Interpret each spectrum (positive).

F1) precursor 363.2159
strong (>30%): 81.070 [C6H9+] 95.049 [C6H7O+] 95.085 [C7H11+] 107.085 [C8H11+] 123.044 [C7H7O2+] 141.054 [C7H9O3+] 205.158 [C14H21O+] 223.169 [C14H23O2+] 309.184 [C21H25O2+] 327.195 [C21H27O3+] 345.205 [C21H29O4+] 363.217 [C21H31O5+ precursor]
medium (5-30%): 109.101 [C8H13+] 119.085 [C9H11+] 121.101 [C9H13+] 125.096 [C8H13O+] 133.101 [C10H13+] 145.101 [C11H13+] 147.117 [C11H15+] 167.106 [C10H15O2+] 185.096 [C13H13O+] 187.148 [C14H19+] 198.113 201.091 [C13H13O2+] 203.106 [C13H15O2+] 203.143 [C14H19O+] 211.112 219.101 [C13H15O3+] 221.116 [C13H17O3+] 221.152 229.122 [C15H17O2+] 247.132 [C15H19O3+] 281.189 [C20H25O+] 299.200 [C20H27O2+] 344.230 346.208
Result: Ion C21H31O5+, likely [M+H]+ of C21H30O5; structure open. Estimated probability 0.96. Retention time: 289 s.
Structure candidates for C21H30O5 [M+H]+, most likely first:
  Tricycloalternarene K, CC(CCCC(C)C1=CCC2(C)OC3=C(CC12)C(=O)CCC3O)C(=O)O, p=8%
  CC(CCCC(C)C1=CCC2(C)OC3=C(CC12)C(=O)C(O)CC3)C(=O)O, p=4%
  CC(C=O)=CCCC(C)C1=CCC(C)(O)C1CC1=C(O)CCC(O)C1=O, p=3%
  not listed, p=85%

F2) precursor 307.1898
strong (>30%): 109.065 [C7H9O+] 137.059 [C8H9O2+] 161.096 [C11H13O+] 307.190 [C18H27O4+ precursor]
medium (5-30%): 67.054 [C5H7+] 79.054 [C6H7+] 81.070 [C6H9+] 85.065 [C5H9O+] 91.054 [C7H7+] 93.070 [C7H9+] 95.049 [C6H7O+] 95.085 [C7H11+] 97.065 [C6H9O+] 105.070 [C8H9+] 107.085 [C8H11+] 117.070 [C9H9+] 119.085 [C9H11+] 121.065 [C8H9O+] 131.085 [C10H11+] 133.101 [C10H13+] 135.117 [C10H15+] 137.096 [C9H13O+] 143.085 [C11H11+] 145.101 [C11H13+] 165.091 [C10H13O2+] 207.101 [C12H15O3+] 253.158 [C18H21O+] 271.169 [C18H23O2+] 289.179 [C18H25O3+]
weak (<5%): 107.049 [C7H7O+] 109.101 [C8H13+] 121.101 [C9H13+] 138.063 147.080 [C10H11O+] 179.106 [C11H15O2+] 211.148 [C16H19+]
Result: Composition C18H27O4+; not identified further. Estimated probability 0.99. Retention time: 290 s.

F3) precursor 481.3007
strong (>30%): 194.117 [C11H16NO2+] 453.306 [C23H41N4O5+] 481.302 [C24H41N4O6+ precursor]
medium (5-30%): 58.065 [C3H8N+] 70.065 [C4H8N+] 85.065 [C5H9O+] 104.107 [C5H14NO+] 113.060 [C6H9O2+] 157.097 [C7H13N2O2+] 166.122 [C10H16NO+] 175.107 [C7H15N2O3+] 184.073 186.112 [C9H16NO3+] 195.121 212.128 [C11H18NO3+] 235.060 [C12H11O5+] 271.165 [C13H23N2O4+] 283.167 340.223 [C17H30N3O4+] 368.255 454.310
weak (<5%): 184.133 [C10H18NO2+] 255.170 [C13H23N2O3+] 279.207 [C16H27N2O2+]
Result: Ion C24H41N4O6+, likely [M+H]+ of C24H40N4O6; structure open. Class: Peptidomimetics. Estimated probability 0.97. Retention time: 290 s.

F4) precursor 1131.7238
strong (>30%): 365.203 474.292 577.355
medium (5-30%): 100.112 [C6H14N+] 251.136 252.120 366.207 376.219 430.303 475.295 492.303 578.358
Result: Composition C56H100N8NaO14+; not identified further. Estimated probability 0.94. Retention time: 290 s.

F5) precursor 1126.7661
strong (>30%): 100.112 [C6H14N+] 212.128 [C11H18NO3+] 452.311
medium (5-30%): 184.133 [C10H18NO2+] 453.314
weak (<5%): 325.211 [C17H29N2O4+]
Result: Composition C56H104N9O14+; not identified further. This ion alone may not settle the call. Estimated probability 0.92. Retention time: 290 s.

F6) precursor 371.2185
strong (>30%): 371.219 [C21H32NaO4+ precursor]
medium (5-30%): 163.036 [C7H8NaO3+] 216.065 231.172 [C14H24NaO+] 354.205
weak (<5%): 55.054 [C4H7+] 67.054 [C5H7+] 69.070 [C5H9+] 71.086 [C5H11+] 72.081 81.070 [C6H9+] 93.070 [C7H9+] 95.085 [C7H11+] 97.101 [C7H13+] 99.080 [C6H11O+] 101.060 [C5H9O2+] 107.085 [C8H11+] 109.101 [C8H13+] 111.044 [C6H7O2+] 119.085 [C9H11+] 121.101 [C9H13+] 123.080 [C8H11O+] 129.054 [C6H9O3+] 133.101 [C10H13+] 139.111 [C9H15O+] 147.065 [C6H11O4+] 151.112 [C10H15O+] 167.106 [C10H15O2+] 173.132 [C13H17+] 201.163 [C15H21+] 230.081 232.175 258.112 284.128 293.211 [C18H29O3+] 352.248
Result: Ion C21H32NaO4+, likely [M+Na]+ of C21H32O4; structure open. Estimated probability 0.98. Retention time: 291 s.

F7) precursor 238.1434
strong (>30%): 178.122 [C11H16NO+] 198.112 [C10H16NO3+] 238.143 [C13H20NO3+ precursor]
medium (5-30%): 153.091 [C9H13O2+] 181.086 [C10H13O3+]
Result: Composition C13H20NO3+; not identified further. Estimated probability 1.00. Retention time: 292 s.

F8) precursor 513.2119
strong (>30%): 131.049 [C9H7O+] 198.112 [C10H16NO3+] 261.102 [C17H13N2O+] 275.117 [C18H15N2O+] 495.202 [C29H27N4O4+]
medium (5-30%): 120.081 [C8H10N+] 145.076 [C9H9N2+] 199.116 233.107 [C16H13N2+] 262.107 263.117 [C17H15N2O+] 276.121 330.123 [C20H16N3O2+] 477.191 [C29H25N4O3+] 496.205
Result: Ion C29H29N4O5+, likely [M+H]+ of C29H28N4O5; structure open. Estimated probability 0.98. Retention time: 292 s.

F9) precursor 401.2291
strong (>30%): 247.166 [C14H24NaO2+] 401.229 [C22H34NaO5+ precursor]
medium (5-30%): 177.052 [C8H10NaO3+] 248.170
Result: Ion C22H34NaO5+, likely [M+Na]+ of C22H34O5; structure open. Estimated probability 0.99. Retention time: 292 s.
Structure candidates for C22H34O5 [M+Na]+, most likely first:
  Tricycloalternarene 7b, COC1CCC2=C(CC3C(C(C)CCC(O)C(C)(C)O)=CCC3(C)O2)C1=O, p=9%
  Tricycloalternarene 7a, COC1CCC(=O)C2=C1OC1(C)CC=C(C(C)CCC(O)C(C)(C)O)C1C2, p=7%
  not listed, p=84%

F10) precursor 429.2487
strong (>30%): 72.081 [C4H10N+] 312.170 [C18H22N3O2+]
medium (5-30%): 85.065 [C5H9O+] 113.060 [C6H9O2+] 132.081 [C9H10N+] 185.165 [C10H21N2O+] 189.102 [C11H13N2O+] 213.160 [C11H21N2O2+] 214.107 [C10H16NO4+] 217.097 [C12H13N2O2+] 251.179 [C19H23+] 252.170 [C13H22N3O2+] 256.180 [C16H22N3+] 267.174 [C19H23O+] 268.177 [C14H24N2O3+•] 269.190 [C19H25O+] 313.174 316.165 [C17H22N3O3+] 330.181 [C18H24N3O3+] 372.227 [C21H30N3O3+] 410.276 411.287 429.247 [C23H33N4O4+ precursor]
weak (<5%): 86.096 [C5H12N+]
Result: Composition C23H33N4O4+; not identified further. Estimated probability 0.93. Retention time: 292 s.

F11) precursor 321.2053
strong (>30%): 109.065 [C7H9O+] 137.060 [C8H9O2+] 161.096 [C11H13O+] 231.065 303.086 321.206 [C19H29O4+ precursor]
medium (5-30%): 79.054 [C6H7+] 81.070 [C6H9+] 85.065 [C5H9O+] 91.054 [C7H7+] 93.070 [C7H9+] 95.049 [C6H7O+] 95.085 [C7H11+] 97.065 [C6H9O+] 119.085 [C9H11+] 121.065 [C8H9O+] 121.101 [C9H13+] 133.101 [C10H13+] 137.096 [C9H13O+] 143.085 [C11H11+] 145.101 [C11H13+] 147.080 [C10H11O+] 163.111 [C11H15O+] 203.106 [C13H15O2+] 207.065 [C11H11O4+] 243.065 253.049 261.075 271.060 271.169 [C18H23O2+] 277.070 285.075 285.148 289.179 [C18H25O3+] 303.049 303.159
Result: Composition C19H29O4+; not identified further. Estimated probability 0.98. Retention time: 293 s.

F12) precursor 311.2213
strong (>30%): 71.085 [C5H11+] 95.085 [C7H11+] 99.080 [C6H11O+] 139.112 [C9H15O+] 275.200 [C18H27O2+] 293.211 [C18H29O3+]
medium (5-30%): 55.054 [C4H7+] 67.054 [C5H7+] 69.070 [C5H9+] 79.054 [C6H7+] 81.070 [C6H9+] 83.085 [C6H11+] 91.054 [C7H7+] 93.070 [C7H9+] 95.049 [C6H7O+] 97.101 [C7H13+] 107.085 [C8H11+] 109.101 [C8H13+] 119.085 [C9H11+] 121.101 [C9H13+] 125.096 [C8H13O+] 133.101 [C10H13+] 135.117 [C10H15+] 137.096 [C9H13O+] 141.091 [C8H13O2+] 145.101 [C11H13+] 151.112 [C10H15O+] 155.106 [C9H15O2+] 159.116 [C12H15+] 161.096 [C11H13O+] 163.111 [C11H15O+] 177.127 [C12H17O+] 179.106 [C11H15O2+] 195.138 [C12H19O2+] 257.189 [C18H25O+] 294.214
Result: Composition C18H31O4+; not identified further. Estimated probability 1.00. Retention time: 293 s.

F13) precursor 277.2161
strong (>30%): 111.044 [C6H7O2+]
medium (5-30%): 67.054 [C5H7+] 79.054 [C6H7+] 81.070 [C6H9+] 83.049 [C5H7O+] 93.070 [C7H9+] 95.085 [C7H11+] 105.070 [C8H9+] 107.085 [C8H11+] 109.101 [C8H13+] 121.065 [C8H9O+] 121.101 [C9H13+] 133.101 [C10H13+] 135.117 [C10H15+] 147.117 [C11H15+] 259.061 277.218 [C18H29O2+ precursor]
weak (<5%): 112.047 119.085 [C9H11+] 149.132 [C11H17+] 231.065 259.135
Result: Composition C18H29O2+; not identified further. May be an in-source fragment. Estimated probability 1.00. Retention time: 294 s.

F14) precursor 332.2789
strong (>30%): 250.253 [C17H32N+] 268.263 [C17H34NO+] 296.258 [C18H34NO2+] 314.268 [C18H36NO3+]
medium (5-30%): 67.054 [C5H7+] 69.070 [C5H9+] 74.024 [C2H4NO2+] 81.070 [C6H9+] 83.085 [C6H11+] 95.085 [C7H11+] 109.101 [C8H13+] 121.101 [C9H13+] 123.044 [C7H7O2+] 135.117 [C10H15+] 161.096 [C11H13O+] 179.106 [C11H15O2+] 315.272
weak (<5%): 93.070 [C7H9+] 95.049 [C6H7O+] 97.101 [C7H13+] 107.085 [C8H11+] 251.257 269.266 332.279 [C18H38NO4+ precursor]
Result: Ion C18H38NO4+, likely [M+H]+ of C18H37NO4; structure open. Estimated probability 1.00. Retention time: 294 s.
Structure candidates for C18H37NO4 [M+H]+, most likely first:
  Simplifungin, CCCCCCC(O)CCCCCCCCC(O)C(N)C(=O)O, p=10%
  CCCCCCCCCCCCCC(O)CC(O)C(N)C(=O)O (in silico), p=3%
  not listed, p=87%

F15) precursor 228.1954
strong (>30%): 81.070 [C6H9+] 83.085 [C6H11+] 95.085 [C7H11+] 97.101 [C7H13+] 109.101 [C8H13+] 175.148 [C13H19+] 193.158 [C13H21O+]
medium (5-30%): 55.054 [C4H7+] 67.054 [C5H7+] 69.070 [C5H9+] 71.049 [C4H7O+] 85.065 [C5H9O+] 93.070 [C7H9+] 97.065 [C6H9O+] 105.070 [C8H9+] 107.085 [C8H11+] 111.080 [C7H11O+] 119.085 [C9H11+] 121.101 [C9H13+] 123.080 [C8H11O+] 123.117 [C9H15+] 133.101 [C10H13+] 135.117 [C10H15+] 137.096 147.116 [C11H15+] 149.132 [C11H17+] 151.148 [C11H19+] 176.151 211.169 [C13H23O2+] 228.196 [C13H26NO2+ precursor]
weak (<5%): 111.117 [C8H15+] 129.091 [C7H13O2+] 151.112 [C10H15O+]
Result: Composition C13H26NO2+; not identified further. Estimated probability 1.00. Retention time: 294 s.

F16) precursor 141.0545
strong (>30%): 141.054 [C7H9O3+ precursor]
medium (5-30%): 55.018 [C3H3O+] 95.049 [C6H7O+] 123.044 [C7H7O2+]
weak (<5%): 55.054 [C4H7+] 67.054 [C5H7+] 81.070 95.085 96.044 96.052 97.028 [C5H5O2+] 97.065 [C6H9O+] 100.039 113.060 [C6H9O2+] 115.039 [C5H7O3+] 123.080 124.039 124.047 125.023 [C6H5O3+]
Result: Composition C7H9O3+; not identified further. Estimated probability 1.00. Retention time: 294 s.

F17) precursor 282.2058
strong (>30%): 84.081 [C5H10N+] 102.091 [C5H12NO+] 128.070 [C6H10NO2+] 264.195 [C16H26NO2+] 282.206 [C16H28NO3+ precursor]
medium (5-30%): 67.054 [C5H7+] 85.065 [C5H9O+] 97.101 [C7H13+] 125.096 [C8H13O+] 140.107 [C8H14NO+]
weak (<5%): 56.050 [C3H6N+] 100.076 [C5H10NO+]
Result: Ion C16H28NO3+, likely [M+H]+ of C16H27NO3; structure open. Class: Pyrrolidines. Estimated probability 0.96. Retention time: 295 s.
Structure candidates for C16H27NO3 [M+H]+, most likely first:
  CC=CCCCCC(=O)C(C)C(=O)N1CCCC1CO, p=25%
  not listed, p=75%

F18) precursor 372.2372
strong (>30%): 151.111 [C10H15O+] 293.210 [C18H29O3+]
medium (5-30%): 71.085 [C5H11+] 99.080 [C6H11O+] 109.101 [C8H13+] 139.111 [C9H15O+] 155.106 [C9H15O2+] 173.117 [C9H17O3+] 177.127 [C12H17O+] 211.133 [C12H19O3+] 275.200 [C18H27O2+] 294.214
weak (<5%): 67.054 [C5H7+] 95.049 [C6H7O+] 95.085 [C7H11+] 159.116 [C12H15+]
Result: Composition C19H34NO6+; not identified further. This ion alone may not settle the call. Estimated probability 0.91. Retention time: 295 s.

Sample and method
Acquired on: Q Exactive
Run type: pooled QC
Method: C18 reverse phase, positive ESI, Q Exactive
Title: Chemical and Genetic Fungal Diversity
